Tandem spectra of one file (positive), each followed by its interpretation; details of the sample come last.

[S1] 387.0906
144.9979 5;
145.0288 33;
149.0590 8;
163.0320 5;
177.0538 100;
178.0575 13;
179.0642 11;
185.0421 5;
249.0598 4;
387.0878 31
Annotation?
C16H19O11+; most likely C16H18O11 as [M+H]+. No structure assigned. Eluted at 1.3 min.
Annotated peaks: m/z 144.9979 CH5O8+; m/z 145.0288 C9H5O2+; m/z 149.0590 C9H9O2+; m/z 177.0538 C10H9O3+; m/z 185.0421 C8H9O5+; m/z 249.0598 C9H13O8+; m/z 387.0878 C16H19O11+ (precursor)
Possible structures for C16H18O11 [M+H]+ (probability): O-Feruloylgalactaric acid, COc1cc(C=CC(=O)OC(C(=O)O)C(O)C(O)C(O)C(=O)O)ccc1O: 30%; other: 70%

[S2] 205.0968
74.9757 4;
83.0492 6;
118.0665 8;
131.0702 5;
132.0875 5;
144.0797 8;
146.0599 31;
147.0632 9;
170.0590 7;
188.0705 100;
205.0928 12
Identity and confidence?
Putatively Tryptophan (C11H12N2O2, [M+H]+): NC(Cc1c[nH]c2ccccc12)C(=O)O Could also be O=C(O)CNCc1c[nH]c2ccccc12. Compound class: Organoheterocyclic compounds > Indoles and derivatives. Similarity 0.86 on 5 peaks. Eluted at 1.3 min.
Annotated peaks: m/z 144.0797 C10H10N+; m/z 146.0599 C9H8NO+; m/z 170.0590 C11H8NO+; m/z 188.0705 C11H10NO2+

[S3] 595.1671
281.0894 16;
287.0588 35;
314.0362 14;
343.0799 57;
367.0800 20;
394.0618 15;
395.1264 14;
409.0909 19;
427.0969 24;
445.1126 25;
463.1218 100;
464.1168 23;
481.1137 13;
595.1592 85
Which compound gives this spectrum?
Ion formula C27H31O15+; adduct and structure open. Eluted at 2.4 min.
Annotated peaks: m/z 287.0588 C8H15O11+; m/z 343.0799 C18H15O7+; m/z 367.0800 C20H15O7+; m/z 395.1264 C26H19O4+; m/z 427.0969 C22H19O9+; m/z 445.1126 C22H21O10+; m/z 463.1218 C22H23O11+; m/z 595.1592 C27H31O15+ (precursor)

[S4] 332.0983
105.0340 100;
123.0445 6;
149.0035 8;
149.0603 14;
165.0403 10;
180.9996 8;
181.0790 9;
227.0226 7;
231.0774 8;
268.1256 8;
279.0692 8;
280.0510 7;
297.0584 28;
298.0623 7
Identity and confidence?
C13H18NO9+; most likely C13H14O9 as [M+NH4]+. No structure assigned. Eluted at 1.4 min.
Annotated peaks: m/z 105.0340 C7H5O+; m/z 123.0445 C7H7O2+; m/z 149.0603 C9H9O2+; m/z 165.0403 C5H9O6+; m/z 279.0692 C10H15O9+; m/z 297.0584 C13H13O8+
Possible structures for C13H14O9 [M+NH4]+ (probability): 2-benzoyloxy-3,4,5-trihydroxyhexanedioic acid, O=C(OC(C(=O)O)C(O)C(O)C(O)C(=O)O)c1ccccc1: 50%; O=C(OC(C(O)C(=O)O)C(O)C(O)C(=O)O)c1ccccc1 (in silico): 4%; other: 46%

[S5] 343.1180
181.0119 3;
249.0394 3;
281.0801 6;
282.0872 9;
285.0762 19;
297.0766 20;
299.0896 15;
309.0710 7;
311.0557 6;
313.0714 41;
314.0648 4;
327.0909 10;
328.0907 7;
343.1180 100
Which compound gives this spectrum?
Tentative: Scutellarein tetramethyl ether (C19H18O6, [M+H]+), COc1ccc(-c2cc(=O)c3c(OC)c(OC)c(OC)cc3o2)cc1, or a close isomer. The spectrum does not separate it from 7,3',4',5'-tetramethoxyflavone (COc1ccc2c(=O)cc(-c3cc(OC)c(OC)c(OC)c3)oc2c1). Belongs to Phenylpropanoids and polyketides / Flavonoids. Eluted at 5.3 min.
Annotated peaks: m/z 181.0119 C8H5O5+; m/z 281.0801 C17H13O4+; m/z 285.0762 C16H13O5+; m/z 297.0766 C17H13O5+; m/z 299.0896 C17H15O5+; m/z 313.0714 C17H13O6+; m/z 343.1180 C19H19O6+ (precursor)

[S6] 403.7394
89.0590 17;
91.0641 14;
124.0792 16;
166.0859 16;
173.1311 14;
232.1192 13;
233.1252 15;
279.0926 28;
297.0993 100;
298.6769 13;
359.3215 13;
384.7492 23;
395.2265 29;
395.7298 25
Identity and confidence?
Unknown. Eluted at 3.0 min.

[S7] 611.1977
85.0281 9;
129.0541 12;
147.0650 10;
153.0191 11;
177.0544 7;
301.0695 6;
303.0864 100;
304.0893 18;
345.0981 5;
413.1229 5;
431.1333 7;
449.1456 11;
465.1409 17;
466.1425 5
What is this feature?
Putatively Hesperidin (C28H34O15, [M+H]+): O(C)c1ccc(C2CC(=O)c3c(O)cc(OC4OC(COC5OC(C)C(O)C(O)C5O)C(O)C(O)C4O)cc3O2)cc1O The spectrum does not separate it from 7-[(2-O-alpha-L-Rhamnopyranosyl-beta-D-glucopyranosyl)oxy]-4',5-dihydroxy-3'-methoxyflavanone (COc1cc(C2CC(=O)c3c(O)cc(OC4OC(CO)C(O)C(O)C4OC4OC(C)C(O)C(O)C4O)cc3O2)ccc1O). Class: Phenylpropanoids and polyketides / Flavonoids. Eluted at 2.8 min.
Annotated peaks: m/z 85.0281 C4H5O2+; m/z 129.0541 C6H9O3+; m/z 147.0650 C6H11O4+; m/z 153.0191 C7H5O4+; m/z 177.0544 C10H9O3+; m/z 303.0864 C16H15O6+; m/z 413.1229 C22H21O8+; m/z 431.1333 C22H23O9+; m/z 465.1409 C22H25O11+

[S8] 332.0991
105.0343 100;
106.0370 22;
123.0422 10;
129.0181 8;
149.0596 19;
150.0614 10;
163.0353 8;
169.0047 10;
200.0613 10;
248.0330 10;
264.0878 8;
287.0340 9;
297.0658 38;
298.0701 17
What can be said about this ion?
C13H18NO9+; most likely C13H14O9 as [M+NH4]+. No structure assigned. Eluted at 1.4 min.
Annotated peaks: m/z 105.0343 C7H5O+; m/z 123.0422 C7H7O2+; m/z 129.0181 C5H5O4+; m/z 149.0596 C9H9O2+
Possible structures for C13H14O9 [M+NH4]+ (probability): 2-benzoyloxy-3,4,5-trihydroxyhexanedioic acid, O=C(OC(C(=O)O)C(O)C(O)C(O)C(=O)O)c1ccccc1: 50%; O=C(OC(C(O)C(=O)O)C(O)C(O)C(=O)O)c1ccccc1 (in silico): 4%; other: 46%

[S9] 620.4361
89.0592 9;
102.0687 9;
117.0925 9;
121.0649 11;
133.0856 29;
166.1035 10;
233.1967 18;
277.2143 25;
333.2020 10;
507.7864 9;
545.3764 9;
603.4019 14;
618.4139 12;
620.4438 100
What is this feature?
Unassigned. Eluted at 7.3 min.

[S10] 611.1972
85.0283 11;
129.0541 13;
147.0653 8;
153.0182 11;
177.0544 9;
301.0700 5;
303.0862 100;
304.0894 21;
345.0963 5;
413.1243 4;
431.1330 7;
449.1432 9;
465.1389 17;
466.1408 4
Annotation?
[M+H]+, C28H34O15, COc1ccc(C2CC(=O)c3c(O)cc(OC4OC(COC5OC(C)C(O)C(O)C5O)C(O)C(O)C4O)cc3O2)cc1O, Hesperidin [level 2] The isomer 7-[(2-O-alpha-L-Rhamnopyranosyl-beta-D-glucopyranosyl)oxy]-4',5-dihydroxy-3'-methoxyflavanone (COc1cc(C2CC(=O)c3c(O)cc(OC4OC(CO)C(O)C(O)C4OC4OC(C)C(O)C(O)C4O)cc3O2)ccc1O) fits about as well. Class: Flavonoids. Eluted at 2.8 min.
Annotated peaks: m/z 85.0283 C4H5O2+; m/z 129.0541 C6H9O3+; m/z 147.0653 C6H11O4+; m/z 153.0182 C7H5O4+; m/z 177.0544 C10H9O3+; m/z 303.0862 C16H15O6+; m/z 345.0963 C18H17O7+; m/z 431.1330 C22H23O9+; m/z 449.1432 C22H25O10+; m/z 465.1389 C22H25O11+

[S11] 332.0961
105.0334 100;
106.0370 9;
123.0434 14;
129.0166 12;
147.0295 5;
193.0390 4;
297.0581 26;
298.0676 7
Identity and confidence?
C13H18NO9+; most likely C13H14O9 as [M+NH4]+. No structure assigned. Eluted at 1.2 min.
Annotated peaks: m/z 105.0334 C7H5O+; m/z 123.0434 C7H7O2+; m/z 129.0166 C5H5O4+; m/z 147.0295 C5H7O5+; m/z 297.0581 C13H13O8+
Possible structures for C13H14O9 [M+NH4]+ (probability): 2-benzoyloxy-3,4,5-trihydroxyhexanedioic acid, O=C(OC(C(=O)O)C(O)C(O)C(O)C(=O)O)c1ccccc1: 50%; O=C(OC(C(O)C(=O)O)C(O)C(O)C(=O)O)c1ccccc1 (in silico): 4%; other: 46%

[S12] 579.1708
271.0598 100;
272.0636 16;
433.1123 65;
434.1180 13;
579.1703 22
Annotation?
Ion formula C27H31O14+; adduct and structure open. Eluted at 2.7 min.
Annotated peaks: m/z 271.0598 C15H11O5+; m/z 433.1123 C21H21O10+; m/z 579.1703 C27H31O14+ (precursor)

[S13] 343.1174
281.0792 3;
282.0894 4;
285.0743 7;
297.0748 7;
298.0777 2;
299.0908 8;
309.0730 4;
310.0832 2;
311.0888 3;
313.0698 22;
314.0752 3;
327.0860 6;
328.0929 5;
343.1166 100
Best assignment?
C19H18O6, seen as [M+H]+. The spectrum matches Scutellarein tetramethyl ether, COc1ccc(-c2cc(=O)c3c(OC)c(OC)c(OC)cc3o2)cc1 (MSI level 2). A positional isomer or stereoisomer could give the same spectrum. Belongs to Phenylpropanoids and polyketides > Flavonoids. Eluted at 5.3 min.
Annotated peaks: m/z 281.0792 C17H13O4+; m/z 285.0743 C16H13O5+; m/z 297.0748 C17H13O5+; m/z 299.0908 C17H15O5+; m/z 309.0730 C18H13O5+; m/z 311.0888 C18H15O5+; m/z 313.0698 C17H13O6+; m/z 327.0860 C18H15O6+; m/z 343.1166 C19H19O6+ (precursor)

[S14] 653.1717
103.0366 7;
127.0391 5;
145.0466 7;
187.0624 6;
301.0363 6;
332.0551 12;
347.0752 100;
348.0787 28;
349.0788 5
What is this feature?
Ion formula C29H33O17+; adduct and structure open. Eluted at 3.0 min.
Annotated peaks: m/z 127.0391 C6H7O3+; m/z 301.0363 C8H13O12+; m/z 347.0752 C17H15O8+

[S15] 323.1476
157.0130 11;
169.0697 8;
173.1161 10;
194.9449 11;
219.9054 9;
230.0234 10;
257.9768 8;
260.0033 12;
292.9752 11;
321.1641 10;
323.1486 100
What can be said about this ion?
No annotation. Eluted at 5.9 min.

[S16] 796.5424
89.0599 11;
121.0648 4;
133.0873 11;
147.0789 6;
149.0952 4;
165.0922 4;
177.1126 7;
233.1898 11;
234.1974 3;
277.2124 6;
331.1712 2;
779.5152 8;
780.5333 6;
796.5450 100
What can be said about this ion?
Ion formula C40H78NO14+; adduct and structure open. Eluted at 7.6 min.
Annotated peaks: m/z 89.0599 C4H9O2+; m/z 121.0648 C8H9O+; m/z 147.0789 C10H11O+; m/z 149.0952 C10H13O+; m/z 779.5152 C40H75O14+; m/z 796.5450 C40H78NO14+ (precursor)

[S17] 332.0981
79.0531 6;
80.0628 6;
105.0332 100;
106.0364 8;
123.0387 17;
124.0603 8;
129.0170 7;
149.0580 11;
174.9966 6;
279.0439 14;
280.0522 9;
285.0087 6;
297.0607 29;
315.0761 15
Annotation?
C13H18NO9+; most likely C13H14O9 as [M+NH4]+. No structure assigned. Eluted at 1.6 min.
Annotated peaks: m/z 79.0531 C6H7+; m/z 105.0332 C7H5O+; m/z 129.0170 C5H5O4+; m/z 149.0580 C9H9O2+; m/z 297.0607 C13H13O8+
Possible structures for C13H14O9 [M+NH4]+ (probability): 2-benzoyloxy-3,4,5-trihydroxyhexanedioic acid, O=C(OC(C(=O)O)C(O)C(O)C(O)C(=O)O)c1ccccc1: 50%; O=C(OC(C(O)C(=O)O)C(O)C(O)C(=O)O)c1ccccc1 (in silico): 4%; other: 46%

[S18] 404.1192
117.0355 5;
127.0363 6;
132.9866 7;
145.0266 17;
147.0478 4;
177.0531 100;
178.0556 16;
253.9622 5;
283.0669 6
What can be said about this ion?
Ion formula C16H22NO11+; adduct and structure open. Another ion of the same compound would help confirm this. Eluted at 1.4 min.
Annotated peaks: m/z 145.0266 C9H5O2+; m/z 177.0531 C10H9O3+; m/z 283.0669 C9H15O10+

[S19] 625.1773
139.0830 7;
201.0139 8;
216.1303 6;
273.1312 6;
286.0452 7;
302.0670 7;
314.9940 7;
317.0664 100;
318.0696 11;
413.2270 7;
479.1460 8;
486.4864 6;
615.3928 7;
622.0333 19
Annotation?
Ion formula C28H33O16+; adduct and structure open. Class: Flavonoids. Eluted at 2.7 min.
Annotated peaks: m/z 273.1312 C13H21O6+; m/z 317.0664 C16H13O7+

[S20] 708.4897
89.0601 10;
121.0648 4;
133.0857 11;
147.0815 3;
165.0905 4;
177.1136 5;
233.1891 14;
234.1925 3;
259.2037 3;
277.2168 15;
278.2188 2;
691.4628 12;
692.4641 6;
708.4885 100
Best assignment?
Ion formula C36H70NO12+; adduct and structure open. Eluted at 7.6 min.
Annotated peaks: m/z 89.0601 C4H9O2+; m/z 121.0648 C8H9O+; m/z 133.0857 C6H13O3+; m/z 165.0905 C10H13O2+; m/z 259.2037 C18H27O+; m/z 277.2168 C18H29O2+; m/z 691.4628 C36H67O12+; m/z 708.4885 C36H70NO12+ (precursor)

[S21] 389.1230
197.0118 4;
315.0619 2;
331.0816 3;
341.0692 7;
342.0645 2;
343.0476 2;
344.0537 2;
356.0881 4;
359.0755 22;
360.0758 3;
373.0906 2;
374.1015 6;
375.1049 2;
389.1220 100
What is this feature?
[M+H]+ of C20H20O8: 5-Demethylnobiletin, COc1ccc(-c2cc(=O)c3c(O)c(OC)c(OC)c(OC)c3o2)cc1OC, or an isomer much like it. Class: Flavonoids. Eluted at 6.1 min.
Annotated peaks: m/z 331.0816 C17H15O7+; m/z 359.0755 C18H15O8+; m/z 373.0906 C19H17O8+; m/z 389.1220 C20H21O8+ (precursor)
Possible structures for C20H20O8 [M+H]+ (probability): 5-Demethylnobiletin, COc1ccc(-c2cc(=O)c3c(O)c(OC)c(OC)c(OC)c3o2)cc1OC: 41%; UNII-8YB4C23QVN, COc1ccc(-c2cc(=O)c3c(OC)c(OC)c(O)c(OC)c3o2)cc1OC: 7%; other: 52%

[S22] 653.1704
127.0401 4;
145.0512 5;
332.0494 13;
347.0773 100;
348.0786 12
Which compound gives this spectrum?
Ion formula C29H33O17+; adduct and structure open. Eluted at 2.9 min.
Annotated peaks: m/z 347.0773 C17H15O8+

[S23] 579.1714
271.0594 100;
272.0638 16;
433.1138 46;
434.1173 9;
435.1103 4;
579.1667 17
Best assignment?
Ion formula C27H31O14+; adduct and structure open. Eluted at 2.7 min.
Annotated peaks: m/z 271.0594 C15H11O5+; m/z 433.1138 C21H21O10+; m/z 435.1103 C17H23O13+; m/z 579.1667 C27H31O14+ (precursor)

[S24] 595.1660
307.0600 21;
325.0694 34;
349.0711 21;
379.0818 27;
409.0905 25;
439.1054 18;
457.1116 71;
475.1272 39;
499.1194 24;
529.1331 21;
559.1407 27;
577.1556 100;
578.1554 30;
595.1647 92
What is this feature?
Ion formula C27H31O15+; adduct and structure open. Eluted at 1.8 min.
Annotated peaks: m/z 307.0600 C18H11O5+; m/z 325.0694 C18H13O6+; m/z 439.1054 C16H23O14+; m/z 457.1116 C23H21O10+; m/z 499.1194 C25H23O11+; m/z 529.1331 C26H25O12+; m/z 559.1407 C27H27O13+; m/z 577.1556 C27H29O14+; m/z 595.1647 C27H31O15+ (precursor)

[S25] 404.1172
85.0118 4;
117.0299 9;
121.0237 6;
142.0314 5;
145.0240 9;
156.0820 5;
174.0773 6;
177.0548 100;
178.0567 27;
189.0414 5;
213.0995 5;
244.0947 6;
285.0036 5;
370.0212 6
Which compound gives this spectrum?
Ion formula C16H22NO11+; adduct and structure open. Another ion of the same compound would help confirm this. Eluted at 1.7 min.
Annotated peaks: m/z 177.0548 C10H9O3+; m/z 244.0947 C14H14NO3+

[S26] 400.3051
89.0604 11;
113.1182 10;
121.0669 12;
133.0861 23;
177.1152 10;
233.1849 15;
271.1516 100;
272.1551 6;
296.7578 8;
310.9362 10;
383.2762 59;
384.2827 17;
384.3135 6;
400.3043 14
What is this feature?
Ion formula C22H42NO5+; adduct and structure open. Eluted at 7.8 min.
Annotated peaks: m/z 271.1516 C14H23O5+; m/z 383.2762 C22H39O5+; m/z 400.3043 C22H42NO5+ (precursor)

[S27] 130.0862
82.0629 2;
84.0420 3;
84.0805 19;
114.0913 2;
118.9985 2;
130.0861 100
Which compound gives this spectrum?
C6H12NO2+; most likely C6H11NO2 as [M+H]+. No structure assigned. Class: Carboxylic acids and derivatives. Eluted at 0.3 min.
Annotated peaks: m/z 84.0805 C5H10N+; m/z 130.0861 C6H12NO2+ (precursor)
Possible structures for C6H11NO2 [M+H]+ (probability): cycloleucine, NC1(C(=O)O)CCCC1: 34%; other: 66%

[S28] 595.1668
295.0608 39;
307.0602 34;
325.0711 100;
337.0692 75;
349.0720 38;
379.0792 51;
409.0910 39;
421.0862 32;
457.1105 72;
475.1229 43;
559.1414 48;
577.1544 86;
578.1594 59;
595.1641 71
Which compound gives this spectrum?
Tentative: Vicenin 2 (C27H30O15, [M+H]+), O=c1cc(-c2ccc(O)cc2)oc2c(C3OC(CO)C(O)C(O)C3O)c(O)c(C3OC(CO)C(O)C(O)C3O)c(O)c12, or a close isomer. Class: Phenylpropanoids and polyketides > Flavonoids. Eluted at 1.8 min.
Annotated peaks: m/z 295.0608 C17H11O5+; m/z 307.0602 C18H11O5+; m/z 325.0711 C18H13O6+; m/z 337.0692 C19H13O6+; m/z 349.0720 C13H17O11+; m/z 457.1105 C23H21O10+; m/z 475.1229 C23H23O11+; m/z 559.1414 C27H27O13+; m/z 577.1544 C27H29O14+; m/z 595.1641 C27H31O15+ (precursor)

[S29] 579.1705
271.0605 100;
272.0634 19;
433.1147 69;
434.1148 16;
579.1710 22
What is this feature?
Ion formula C27H31O14+; adduct and structure open. Eluted at 2.7 min.
Annotated peaks: m/z 271.0605 C15H11O5+; m/z 433.1147 C21H21O10+

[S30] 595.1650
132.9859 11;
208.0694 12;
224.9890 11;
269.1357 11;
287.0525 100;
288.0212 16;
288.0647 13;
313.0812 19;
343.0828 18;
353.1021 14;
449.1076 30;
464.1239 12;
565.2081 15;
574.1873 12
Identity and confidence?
Ion formula C27H31O15+; adduct and structure open. Class: Flavonoids. Eluted at 2.4 min.
Annotated peaks: m/z 224.9890 C5H5O10+; m/z 269.1357 C14H21O5+; m/z 287.0525 C15H11O6+; m/z 353.1021 C20H17O6+; m/z 449.1076 C21H21O11+
Possible structures (probability): Cyanidin-3-O-rutinoside, CC1OC(OCC2OC(Oc3cc4c(O)cc(O)cc4[o+]c3-c3ccc(O)c(O)c3)C(O)C(O)C2O)C(O)C(O)C1O as [M]+: 25%; CC1OC(OC2C(Oc3c(-c4ccc(O)c(O)c4)oc4cccc(O)c4c3=O)OC(CO)C(O)C2O)C(O)C(O)C1O as [M+H]+: 7%; CC1OC(Oc2cc(O)cc3oc(-c4ccc(O)cc4)c(OC4OC(CO)C(O)C(O)C4O)c(=O)c23)C(O)C(O)C1O as [M+H]+: 5%; other: 63%

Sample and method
Organism or sample type: Citrus sinensis
Instrument: maXis 4G
Sample: material: leaf; extract: ethanol (100%)
Project: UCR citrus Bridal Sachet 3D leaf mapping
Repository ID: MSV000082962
